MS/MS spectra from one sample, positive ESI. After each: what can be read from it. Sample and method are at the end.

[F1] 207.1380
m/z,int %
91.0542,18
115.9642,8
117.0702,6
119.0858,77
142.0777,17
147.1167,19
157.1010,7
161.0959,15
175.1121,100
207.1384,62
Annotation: Ion formula C13H19O2+; adduct and structure open. RT 1075 s.

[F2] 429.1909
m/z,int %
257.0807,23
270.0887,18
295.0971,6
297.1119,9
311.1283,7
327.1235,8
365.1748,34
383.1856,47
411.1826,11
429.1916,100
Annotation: Fragments: 383.1856 C23H27O5+, 365.1748 C23H25O4+, 257.0807 C15H13O4+. Ion formula C24H29O7+; adduct and structure open. RT 1089 s.

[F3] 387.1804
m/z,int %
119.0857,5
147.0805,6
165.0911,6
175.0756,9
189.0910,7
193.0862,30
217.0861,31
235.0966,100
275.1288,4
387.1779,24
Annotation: Peaks explained: 235.0966 C13H15O4+, 217.0861 C13H13O3+, 193.0862 C11H13O3+, 189.0910 C12H13O2+, 175.0756 C11H11O2+, 165.0911 C10H13O2+. Ion formula C22H27O6+; adduct and structure open. RT 1036 s.

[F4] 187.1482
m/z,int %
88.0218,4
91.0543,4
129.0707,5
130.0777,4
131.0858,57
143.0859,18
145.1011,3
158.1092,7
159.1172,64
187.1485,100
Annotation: Fragments: 159.1172 C12H15+, 145.1011 C11H13+, 143.0859 C11H11+, 131.0858 C10H11+, 129.0707 C10H9+, 91.0543 C7H7+. Ion formula C14H19+; adduct and structure open. RT 1057 s.

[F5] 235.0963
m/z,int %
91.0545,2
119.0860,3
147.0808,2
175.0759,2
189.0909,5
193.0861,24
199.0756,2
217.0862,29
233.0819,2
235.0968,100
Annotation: Peaks explained: 217.0862 C13H13O3+, 193.0861 C11H13O3+. Ion formula C13H15O4+; adduct and structure open. RT 1038 s.

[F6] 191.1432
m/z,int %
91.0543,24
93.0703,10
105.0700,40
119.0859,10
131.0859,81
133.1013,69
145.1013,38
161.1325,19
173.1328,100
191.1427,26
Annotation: Fragment formulas: 173.1328 C13H17+, 133.1013 C10H13+, 131.0859 C10H11+, 105.0700 C8H9+. Ion formula C13H19O+; adduct and structure open. RT 1053 s.

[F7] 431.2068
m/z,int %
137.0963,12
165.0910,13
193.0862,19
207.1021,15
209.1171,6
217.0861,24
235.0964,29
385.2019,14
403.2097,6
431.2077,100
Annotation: Fragment formulas: 235.0964 C13H15O4+, 217.0861 C13H13O3+. C24H31O7+; most likely C24H30O7 as [M+H]+. No structure assigned. RT 1044 s.

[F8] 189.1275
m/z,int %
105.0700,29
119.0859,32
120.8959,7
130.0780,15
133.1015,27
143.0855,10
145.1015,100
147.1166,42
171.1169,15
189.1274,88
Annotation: Ion formula C13H17O+; adduct and structure open. RT 1066 s.

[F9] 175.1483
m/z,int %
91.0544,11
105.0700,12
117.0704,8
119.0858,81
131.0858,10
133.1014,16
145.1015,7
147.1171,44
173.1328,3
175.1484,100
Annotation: Assigned ions: 147.1171 C11H15+, 133.1014 C10H13+, 131.0858 C10H11+, 119.0858 C9H11+, 105.0700 C8H9+, 91.0544 C7H7+. Ion formula C13H19+; adduct and structure open. RT 1072 s.

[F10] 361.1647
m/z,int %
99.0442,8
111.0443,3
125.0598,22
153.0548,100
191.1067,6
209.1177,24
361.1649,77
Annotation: Fragment formulas: 209.1177 C12H17O3+, 153.0548 C8H9O3+. C20H25O6+; most likely C20H24O6 as [M+H]+. No structure assigned. Class: Pyrans. RT 1054 s.

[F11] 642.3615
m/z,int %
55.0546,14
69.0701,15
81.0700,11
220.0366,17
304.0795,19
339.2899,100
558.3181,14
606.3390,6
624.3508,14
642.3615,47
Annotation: Main product ions: 339.2899 C21H39O3+, 304.0795 C8H19NO9P+, 220.0366 C7H11NO5P+, 69.0701 C5H9+. C29H57NO12P+ fits the precursor and fragments; [M+H]+ of C29H56NO12P. Structure not assigned. RT 1078 s.

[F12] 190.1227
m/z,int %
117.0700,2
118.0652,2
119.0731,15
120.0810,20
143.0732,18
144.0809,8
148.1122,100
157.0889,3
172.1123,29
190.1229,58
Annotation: Fragment formulas: 172.1123 C12H14N+, 148.1122 C10H14N+, 144.0809 C10H10N+, 120.0810 C8H10N+. C12H16NO+; most likely C12H15NO as [M+H]+. No structure assigned. RT 1090 s.

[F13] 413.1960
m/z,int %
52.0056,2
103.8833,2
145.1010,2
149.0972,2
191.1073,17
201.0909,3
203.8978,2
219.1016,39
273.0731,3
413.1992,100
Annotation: Assigned ions: 219.1016 C13H15O3+, 201.0909 C13H13O2+, 191.1073 C12H15O2+, 149.0972 C10H13O+. Ion formula C24H29O6+; adduct and structure open. RT 1067 s.

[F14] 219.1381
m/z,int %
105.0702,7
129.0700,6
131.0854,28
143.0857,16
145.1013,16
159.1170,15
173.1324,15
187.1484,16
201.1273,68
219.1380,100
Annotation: Peaks explained: 201.1273 C14H17O+, 145.1013 C11H13+, 143.0857 C11H11+, 131.0854 C10H11+. Ion formula C14H19O2+; adduct and structure open. RT 1055 s.

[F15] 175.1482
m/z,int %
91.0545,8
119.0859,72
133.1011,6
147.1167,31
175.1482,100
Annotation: Fragment formulas: 147.1167 C11H15+, 119.0859 C9H11+, 91.0545 C7H7+. Ion formula C13H19+; adduct and structure open. RT 1032 s.

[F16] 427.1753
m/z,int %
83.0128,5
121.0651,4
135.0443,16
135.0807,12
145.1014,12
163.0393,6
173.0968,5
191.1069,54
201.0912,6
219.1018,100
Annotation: Fragment formulas: 219.1018 C13H15O3+, 191.1069 C12H15O2+, 135.0807 C9H11O+, 135.0443 C8H7O2+. Ion formula probably C24H27O7+. RT 1077 s.

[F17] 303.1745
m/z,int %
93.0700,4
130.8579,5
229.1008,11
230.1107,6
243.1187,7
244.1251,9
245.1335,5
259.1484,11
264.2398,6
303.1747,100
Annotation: Assigned ions: 259.1484 C20H19+, 229.1008 C18H13+. Ion formula C22H23O+; adduct and structure open. RT 1070 s.

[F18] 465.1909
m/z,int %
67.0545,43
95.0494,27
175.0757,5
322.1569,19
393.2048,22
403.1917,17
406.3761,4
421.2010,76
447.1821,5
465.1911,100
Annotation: Ion formula C27H29O7+; adduct and structure open. This ion alone may not settle the call. RT 1051 s.

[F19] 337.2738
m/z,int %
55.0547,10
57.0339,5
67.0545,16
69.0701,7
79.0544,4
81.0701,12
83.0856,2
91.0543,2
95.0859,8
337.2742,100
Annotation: Peaks explained: 81.0701 C6H9+, 67.0545 C5H7+. Ion formula C21H37O3+; adduct and structure open. RT 1061 s.

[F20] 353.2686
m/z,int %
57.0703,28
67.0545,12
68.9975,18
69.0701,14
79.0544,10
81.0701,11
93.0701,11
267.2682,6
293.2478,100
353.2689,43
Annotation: Main product ions: 293.2478 C19H33O2+, 69.0701 C5H9+, 68.9975 C3HO2+, 57.0703 C4H9+. Ion formula C21H37O4+; adduct and structure open. RT 1037 s.

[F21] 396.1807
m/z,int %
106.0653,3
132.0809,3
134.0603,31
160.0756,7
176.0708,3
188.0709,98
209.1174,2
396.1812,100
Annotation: Main product ions: 188.0709 C11H10NO2+, 134.0603 C8H8NO+. C23H26NO5+; most likely C23H25NO5 as [M+H]+. No structure assigned. RT 1072 s.

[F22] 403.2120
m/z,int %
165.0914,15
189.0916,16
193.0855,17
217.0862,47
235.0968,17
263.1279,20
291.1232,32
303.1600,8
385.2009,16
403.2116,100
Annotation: Fragment formulas: 385.2009 C23H29O5+, 291.1232 C16H19O5+, 263.1279 C15H19O4+, 235.0968 C13H15O4+, 217.0862 C13H13O3+, 193.0855 C11H13O3+. Ion formula C23H31O6+; adduct and structure open. RT 1063 s.

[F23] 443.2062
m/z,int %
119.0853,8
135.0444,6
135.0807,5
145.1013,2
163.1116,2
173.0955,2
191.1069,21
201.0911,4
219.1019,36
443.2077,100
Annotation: Peaks explained: 219.1019 C13H15O3+, 191.1069 C12H15O2+. Ion formula C25H31O7+; adduct and structure open. RT 1070 s.

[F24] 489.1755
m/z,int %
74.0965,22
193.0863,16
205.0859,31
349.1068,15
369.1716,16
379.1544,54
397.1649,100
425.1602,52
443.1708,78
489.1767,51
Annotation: Main product ions: 443.1708 C24H27O8+, 425.1602 C24H25O7+, 397.1649 C23H25O6+, 379.1544 C23H23O5+, 205.0859 C12H13O3+, 193.0863 C11H13O3+. Ion formula C25H29O10+; adduct and structure open. RT 1049 s.

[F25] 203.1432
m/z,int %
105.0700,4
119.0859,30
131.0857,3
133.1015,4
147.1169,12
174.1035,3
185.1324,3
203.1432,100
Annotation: Ion formula C14H19O+; adduct and structure open. RT 1056 s.

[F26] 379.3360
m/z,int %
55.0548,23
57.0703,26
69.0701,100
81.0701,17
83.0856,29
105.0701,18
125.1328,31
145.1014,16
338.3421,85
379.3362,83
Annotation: Peaks explained: 125.1328 C9H17+, 105.0701 C8H9+, 83.0856 C6H11+, 69.0701 C5H9+, 57.0703 C4H9+, 55.0548 C4H7+. Ion formula C28H43+; adduct and structure open. RT 1088 s.

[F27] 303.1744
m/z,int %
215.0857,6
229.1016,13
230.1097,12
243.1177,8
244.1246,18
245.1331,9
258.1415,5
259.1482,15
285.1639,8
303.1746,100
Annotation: Peaks explained: 259.1482 C20H19+, 229.1016 C18H13+. Ion formula C22H23O+; adduct and structure open. RT 1035 s.

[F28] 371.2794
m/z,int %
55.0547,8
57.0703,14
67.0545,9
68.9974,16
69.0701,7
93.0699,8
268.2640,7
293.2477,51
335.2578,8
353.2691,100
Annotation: Fragment formulas: 353.2691 C21H37O4+, 293.2477 C19H33O2+, 93.0699 C7H9+, 68.9974 C3HO2+, 67.0545 C5H7+, 57.0703 C4H9+. C21H39O5+; most likely C21H38O5 as [M+H]+. No structure assigned. RT 1031 s.

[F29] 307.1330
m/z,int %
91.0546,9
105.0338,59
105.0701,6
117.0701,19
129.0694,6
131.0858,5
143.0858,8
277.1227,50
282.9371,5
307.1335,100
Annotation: Fragments: 277.1227 C19H17O2+, 117.0701 C9H9+, 105.0338 C7H5O+, 91.0546 C7H7+. Ion formula C20H19O3+; adduct and structure open. RT 1059 s.

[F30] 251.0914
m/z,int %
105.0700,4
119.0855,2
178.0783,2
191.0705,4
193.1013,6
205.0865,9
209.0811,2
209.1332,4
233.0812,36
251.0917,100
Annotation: Assigned ions: 233.0812 C13H13O4+, 205.0865 C12H13O3+, 191.0705 C11H11O3+, 105.0700 C8H9+. Best structure, with high confidence: Citrinin, CC1=C2C(=COC(C)C2C)C(=O)C(C(=O)O)=C1O (C13H14O5, [M+H]+). Class: Benzopyrans. RT 1032 s.
Candidates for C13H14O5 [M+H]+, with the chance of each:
  Citrinin, CC1=C2C(=COC(C)C2C)C(=O)C(C(=O)O)=C1O 95%
  other 5%

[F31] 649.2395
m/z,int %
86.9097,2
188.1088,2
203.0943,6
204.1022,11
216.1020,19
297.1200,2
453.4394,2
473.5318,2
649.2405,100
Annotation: Peaks explained: 216.1020 C13H14NO2+, 204.1022 C12H14NO2+. Ion C23H39F2N4O15+; neutral C23H38F2N4O15, RDBE 6; structure open. RT 1044 s.

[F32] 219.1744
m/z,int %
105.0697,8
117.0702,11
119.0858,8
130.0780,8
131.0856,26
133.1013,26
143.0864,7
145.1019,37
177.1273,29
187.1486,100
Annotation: Assigned ions: 187.1486 C14H19+, 177.1273 C12H17O+, 145.1019 C11H13+. Ion formula C15H23O+; adduct and structure open. RT 1076 s.

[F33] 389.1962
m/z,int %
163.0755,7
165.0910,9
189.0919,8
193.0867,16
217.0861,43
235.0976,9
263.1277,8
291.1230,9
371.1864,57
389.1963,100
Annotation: Main product ions: 371.1864 C22H27O5+, 291.1230 C16H19O5+, 217.0861 C13H13O3+, 193.0867 C11H13O3+. Ion formula C22H29O6+; adduct and structure open. RT 1043 s.

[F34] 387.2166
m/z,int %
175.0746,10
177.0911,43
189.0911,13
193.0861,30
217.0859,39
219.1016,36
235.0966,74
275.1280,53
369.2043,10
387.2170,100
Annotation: Fragment formulas: 275.1280 C16H19O4+, 235.0966 C13H15O4+, 217.0859 C13H13O3+, 177.0911 C11H13O2+. Ion formula C23H31O5+; adduct and structure open. RT 1035 s.

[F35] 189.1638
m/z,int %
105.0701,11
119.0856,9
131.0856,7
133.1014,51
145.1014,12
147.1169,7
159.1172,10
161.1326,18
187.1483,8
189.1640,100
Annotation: Fragment formulas: 161.1326 C12H17+, 145.1014 C11H13+, 133.1014 C10H13+, 105.0701 C8H9+. Ion formula C14H21+; adduct and structure open. RT 1082 s.

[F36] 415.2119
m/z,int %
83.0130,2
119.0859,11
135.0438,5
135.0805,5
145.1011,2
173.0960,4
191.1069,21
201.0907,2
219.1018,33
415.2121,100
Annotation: Ion formula C24H31O6+; adduct and structure open. RT 1040 s.

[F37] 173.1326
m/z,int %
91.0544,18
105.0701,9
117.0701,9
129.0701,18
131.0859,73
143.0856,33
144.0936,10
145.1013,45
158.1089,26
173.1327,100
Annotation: Fragment formulas: 145.1013 C11H13+, 143.0856 C11H11+, 131.0859 C10H11+, 129.0701 C10H9+, 117.0701 C9H9+, 91.0544 C7H7+. Ion formula C13H17+; adduct and structure open. RT 1052 s.

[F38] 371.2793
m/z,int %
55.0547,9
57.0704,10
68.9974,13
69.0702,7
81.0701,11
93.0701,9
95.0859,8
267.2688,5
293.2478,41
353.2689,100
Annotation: Peaks explained: 353.2689 C21H37O4+, 293.2478 C19H33O2+. C21H39O5+; most likely C21H38O5 as [M+H]+. No structure assigned. RT 1056 s.

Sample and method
Source: Eurotium cristatum
Study: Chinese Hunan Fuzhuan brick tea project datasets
